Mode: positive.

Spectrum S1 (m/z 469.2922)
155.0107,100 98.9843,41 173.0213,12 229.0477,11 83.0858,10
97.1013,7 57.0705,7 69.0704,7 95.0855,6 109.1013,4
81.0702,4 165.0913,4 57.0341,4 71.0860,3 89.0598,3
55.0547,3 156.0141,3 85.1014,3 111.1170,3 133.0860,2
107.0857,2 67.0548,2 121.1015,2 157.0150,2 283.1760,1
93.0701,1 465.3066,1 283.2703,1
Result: Lipid LPG O-16:1 (C22H45O8P, [M+H]+); chains and positions are not fixed. (p = 0.91). tR 5.6 min.
Fragment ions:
- 57.0705 C4H9+
- 69.0704 C5H9+
- 83.0858 C6H11+
- 95.0855 C7H11+
- 97.1013 C7H13+
- 98.9843 H4O4P+
- 109.1013 C8H13+
- 155.0107 C3H8O5P+
- 173.0213 C3H10O6P+
- 229.0477 C6H14O7P+

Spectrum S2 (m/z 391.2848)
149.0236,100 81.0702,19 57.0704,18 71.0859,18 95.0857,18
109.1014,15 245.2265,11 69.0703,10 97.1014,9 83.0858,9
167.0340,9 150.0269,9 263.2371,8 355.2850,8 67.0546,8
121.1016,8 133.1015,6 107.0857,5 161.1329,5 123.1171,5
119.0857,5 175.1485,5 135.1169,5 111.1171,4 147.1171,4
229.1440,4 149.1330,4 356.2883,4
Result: The ion is C24H39O4+. (p = 1.00). tR 5.6 min.
Fragment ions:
- 57.0704 C4H9+
- 67.0546 C5H7+
- 69.0703 C5H9+
- 71.0859 C5H11+
- 81.0702 C6H9+
- 83.0858 C6H11+
- 95.0857 C7H11+
- 97.1014 C7H13+
- 107.0857 C8H11+
- 109.1014 C8H13+
- 111.1171 C8H15+
- 119.0857 C9H11+
- 121.1016 C9H13+
- 123.1171 C9H15+
- 133.1015 C10H13+
- 135.1169 C10H15+
- 147.1171 C11H15+
- 149.0236 C8H5O3+
- 149.1330 C11H17+
- 161.1329 C12H17+
- 167.0340 C8H7O4+
- 175.1485 C13H19+
- 229.1440 C12H21O4+
- 245.2265 C18H29+
- 263.2371 C18H31O+

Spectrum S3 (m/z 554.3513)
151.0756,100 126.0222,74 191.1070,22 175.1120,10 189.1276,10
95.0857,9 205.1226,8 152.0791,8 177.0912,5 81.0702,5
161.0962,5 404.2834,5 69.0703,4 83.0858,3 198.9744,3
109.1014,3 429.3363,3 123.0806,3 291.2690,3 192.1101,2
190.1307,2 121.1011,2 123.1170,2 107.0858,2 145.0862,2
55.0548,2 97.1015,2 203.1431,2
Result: Ion C30H52NO6S+, likely [M+H]+ of C30H51NO6S; structure open. Likely class: Prenol lipids. (p = 0.95). tR 5.6 min.
Fragment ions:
- 81.0702 C6H9+
- 95.0857 C7H11+
- 126.0222 C2H8NO3S+
- 151.0756 C9H11O2+
- 161.0962 C11H13O+
- 175.1120 C12H15O+
- 177.0912 C11H13O2+
- 189.1276 C13H17O+
- 191.1070 C12H15O2+
- 205.1226 C13H17O2+
- 404.2834 C21H42NO4S+
Possible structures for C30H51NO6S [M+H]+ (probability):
- Cc1c(O)cc2c(c1C)OC(C)(CCCC(C)CCCC(C)CCCC(C)C(=O)NCCS(=O)(=O)O)CC2 (in silico) (0.20)
- other (0.80)

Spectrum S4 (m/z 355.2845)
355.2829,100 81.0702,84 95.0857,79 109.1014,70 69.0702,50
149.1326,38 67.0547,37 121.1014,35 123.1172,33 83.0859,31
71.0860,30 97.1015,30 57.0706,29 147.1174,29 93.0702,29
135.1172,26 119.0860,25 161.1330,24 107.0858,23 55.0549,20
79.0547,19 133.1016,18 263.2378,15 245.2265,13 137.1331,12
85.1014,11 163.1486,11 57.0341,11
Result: Ion C21H39O4+, likely [M+H]+ of C21H38O4; structure open. Likely class: Fatty Acyls. (p = 0.93). tR 5.6 min.
Fragment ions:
- 55.0549 C4H7+
- 57.0341 C3H5O+
- 57.0706 C4H9+
- 67.0547 C5H7+
- 69.0702 C5H9+
- 71.0860 C5H11+
- 79.0547 C6H7+
- 81.0702 C6H9+
- 83.0859 C6H11+
- 85.1014 C6H13+
- 93.0702 C7H9+
- 95.0857 C7H11+
- 97.1015 C7H13+
- 107.0858 C8H11+
- 109.1014 C8H13+
- 119.0860 C9H11+
- 121.1014 C9H13+
- 123.1172 C9H15+
- 133.1016 C10H13+
- 135.1172 C10H15+
- 137.1331 C10H17+
- 147.1174 C11H15+
- 149.1326 C11H17+
- 161.1330 C12H17+
- 163.1486 C12H19+
- 245.2265 C18H29+
- 263.2378 C18H31O+
- 355.2829 C21H39O4+ (precursor)

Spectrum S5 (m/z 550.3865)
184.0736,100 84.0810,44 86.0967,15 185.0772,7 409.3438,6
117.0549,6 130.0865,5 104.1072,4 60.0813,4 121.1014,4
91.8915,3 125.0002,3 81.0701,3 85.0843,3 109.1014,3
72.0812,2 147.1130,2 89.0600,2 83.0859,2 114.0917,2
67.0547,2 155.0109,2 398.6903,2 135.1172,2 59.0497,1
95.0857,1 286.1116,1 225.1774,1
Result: Fragments are those of a lysophosphatidylcholine. Mass fits LPC 20:1, C28H56NO7P, as [M+H]+. tR 5.6 min.
Fragment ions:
- 84.0810 C5H10N+
- 86.0967 C5H12N+
- 104.1072 C5H14NO+
- 117.0549 C5H9O3+
- 130.0865 C6H12NO2+
- 184.0736 C5H15NO4P+
- 409.3438 C22H50O4P+

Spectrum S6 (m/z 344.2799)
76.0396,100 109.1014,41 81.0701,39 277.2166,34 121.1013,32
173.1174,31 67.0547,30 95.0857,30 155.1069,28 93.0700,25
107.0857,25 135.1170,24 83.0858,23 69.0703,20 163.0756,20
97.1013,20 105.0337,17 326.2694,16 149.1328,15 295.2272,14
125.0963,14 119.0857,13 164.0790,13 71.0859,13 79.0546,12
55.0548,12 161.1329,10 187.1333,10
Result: The ion is C19H38NO4+. (p = 1.00). tR 5.6 min.
Fragment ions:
- 55.0548 C4H7+
- 67.0547 C5H7+
- 69.0703 C5H9+
- 71.0859 C5H11+
- 76.0396 C2H6NO2+
- 79.0546 C6H7+
- 81.0701 C6H9+
- 83.0858 C6H11+
- 93.0700 C7H9+
- 95.0857 C7H11+
- 97.1013 C7H13+
- 105.0337 C7H5O+
- 107.0857 C8H11+
- 109.1014 C8H13+
- 119.0857 C9H11+
- 121.1013 C9H13+
- 125.0963 C8H13O+
- 135.1170 C10H15+
- 149.1328 C11H17+
- 155.1069 C9H15O2+
- 161.1329 C12H17+
- 163.0756 C10H11O2+
- 173.1174 C9H17O3+
- 187.1333 C10H19O3+
- 277.2166 C18H29O2+
- 295.2272 C18H31O3+
- 326.2694 C19H36NO3+

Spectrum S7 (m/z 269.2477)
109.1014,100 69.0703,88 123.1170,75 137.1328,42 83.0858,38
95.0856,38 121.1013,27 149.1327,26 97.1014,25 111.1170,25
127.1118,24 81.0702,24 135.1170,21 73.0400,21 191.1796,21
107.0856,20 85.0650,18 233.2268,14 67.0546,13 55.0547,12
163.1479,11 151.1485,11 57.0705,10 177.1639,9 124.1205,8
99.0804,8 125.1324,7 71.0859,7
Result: The ion is C17H33O2+. (p = 1.00). tR 5.6 min.
Fragment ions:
- 55.0547 C4H7+
- 57.0705 C4H9+
- 67.0546 C5H7+
- 69.0703 C5H9+
- 71.0859 C5H11+
- 81.0702 C6H9+
- 83.0858 C6H11+
- 85.0650 C5H9O+
- 95.0856 C7H11+
- 97.1014 C7H13+
- 99.0804 C6H11O+
- 107.0856 C8H11+
- 109.1014 C8H13+
- 111.1170 C8H15+
- 121.1013 C9H13+
- 123.1170 C9H15+
- 125.1324 C9H17+
- 127.1118 C8H15O+
- 135.1170 C10H15+
- 137.1328 C10H17+
- 151.1485 C11H19+
- 191.1796 C14H23+
- 233.2268 C17H29+

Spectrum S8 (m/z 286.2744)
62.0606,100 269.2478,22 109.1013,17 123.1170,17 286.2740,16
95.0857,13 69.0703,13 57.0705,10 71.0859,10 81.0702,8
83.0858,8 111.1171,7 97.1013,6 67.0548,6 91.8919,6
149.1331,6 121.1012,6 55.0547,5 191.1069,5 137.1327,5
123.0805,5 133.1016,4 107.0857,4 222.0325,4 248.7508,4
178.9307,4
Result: Lipid: NAE 15:0 (C17H35NO2, [M+H]+). Branching and the place of the chain on the backbone are not determined. tR 5.6 min.
Fragment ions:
- 55.0547 C4H7+
- 57.0705 C4H9+
- 62.0606 C2H8NO+
- 67.0548 C5H7+
- 69.0703 C5H9+
- 71.0859 C5H11+
- 81.0702 C6H9+
- 83.0858 C6H11+
- 95.0857 C7H11+
- 97.1013 C7H13+
- 107.0857 C8H11+
- 109.1013 C8H13+
- 111.1171 C8H15+
- 121.1012 C9H13+
- 123.0805 C8H11O+
- 123.1170 C9H15+
- 133.1016 C10H13+
- 137.1327 C10H17+
- 149.1331 C11H17+
- 269.2478 C17H33O2+
- 286.2740 C17H36NO2+ (precursor)

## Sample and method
Organism: Mus musculus
Mass spectrometer: Q Exactive
Material: feces
Method: C18 positive mode DDA Q Exactive
Title: Maternal Infant Mouse Antibiotics
Accession: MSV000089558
